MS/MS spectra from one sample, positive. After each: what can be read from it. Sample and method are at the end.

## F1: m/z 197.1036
74.0967/44 83.0856/41[C6H11+] 85.0762/33[C4H9N2+] 110.0714/47[C5H8N3+ (C3H5NO2 lost)] 111.0916/28[C6H11N2+ (C2H2N2O2 lost)] 112.0872/32[C5H10N3+ (C3H3NO2 lost)] 113.0824/54[C4H9N4+ (C4H4O2 lost)] 137.0823/95[C6H9N4+ (C2H4O2 lost)] 151.0980/33[C7H11N4+ (CH2O2 lost)] 153.1134/21[C7H13N4+ (CO2 lost)] 155.0929/75[C6H11N4O+ (C2H2O lost)] 156.1748/47 179.0929/100[C8H11N4O+ (H2O lost)] 197.1036/23[C8H13N4O2+ (precursor)]
What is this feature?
Likely formula C8H12N4O2 ([M+H]+, ion C8H13N4O2+). (p = 0.92). tR 382 s.

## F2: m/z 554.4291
57.0704/38[C4H9+] 71.0859/40[C5H11+] 73.0287/100[C3H5O2+] 85.1013/24[C6H13+] 87.0442/33[C4H7O2+] 89.0598/97[C4H9O2+] 133.0862/62[C6H13O3+] 134.0912/6 177.1124/17[C8H17O4+] 205.1102/5 283.1801/6 327.2010/21[C14H31O8+] 429.3271/5 447.3558/5
Best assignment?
Likely formula C28H56O9 ([M+NH4]+, ion C28H60NO9+). (p = 0.96). tR 343 s.
Ranked candidates for C28H56O9 [M+NH4]+: CCCCCCCCCCCCCC(=O)OCCOCCOCCOCCOCCOCCOCCO: 25%; other: 75%

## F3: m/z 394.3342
57.0708/7 71.0864/8 81.0700/11[C6H9+] 83.0862/5[C6H11+] 86.0965/100[C5H12N+] 87.1009/8 89.0599/23 95.0867/9 109.1025/9 132.1022/76[C6H14NO2+] 133.0861/12 133.1072/7 195.1232/19 335.1720/7
Identity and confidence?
Level 3: C24H43NO3 | [M+H]+ | FA 18:2 amide of leucine or isomer. Double-bond position and branching are not determined. tR 344 s.

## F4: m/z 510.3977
57.0703/31[C4H9+] 71.0859/36[C5H11+] 73.0288/69[C3H5O2+] 85.0770/12 85.1021/24[C6H13+] 87.0442/21[C4H7O2+] 89.0598/100[C4H9O2+] 133.0863/69[C6H13O3+] 165.0912/25[C10H13O2+] 166.0966/11 177.1124/20[C8H17O4+] 283.1745/36[C12H27O7+] 339.2953/12 428.3697/12
Identity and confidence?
Likely formula C26H52O8 ([M+NH4]+, ion C26H56NO8+). Likely class: Carboxylic acids and derivatives. (p = 0.92). tR 346 s.
Ranked candidates for C26H52O8 [M+NH4]+: CCCCCCCCCCCCCOCCOCCOCCOCCOCCOCCOC=O (in silico): 5%; CCCCCCCCCCCCCC(=O)OCCOCCOCCOCCOCCOCCO: 5%; other: 90%

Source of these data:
Sample origin: Mus musculus
Mass spectrometer: Q-Exactive
Preparation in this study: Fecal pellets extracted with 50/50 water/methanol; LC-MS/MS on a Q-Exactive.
This injection: material: feces; medium: high-fat diet; latitude and longitude as deposited: 32.84 N, 117.26 W; cage: 2; extract: 50/50 water/methanol; setting: In chamber; treatment: intermittent hypoxia (IHH); time: collection 2; dose: 8 weeks; genotype: LDLR knockout
Data set: Mouse Fecal Metabolites
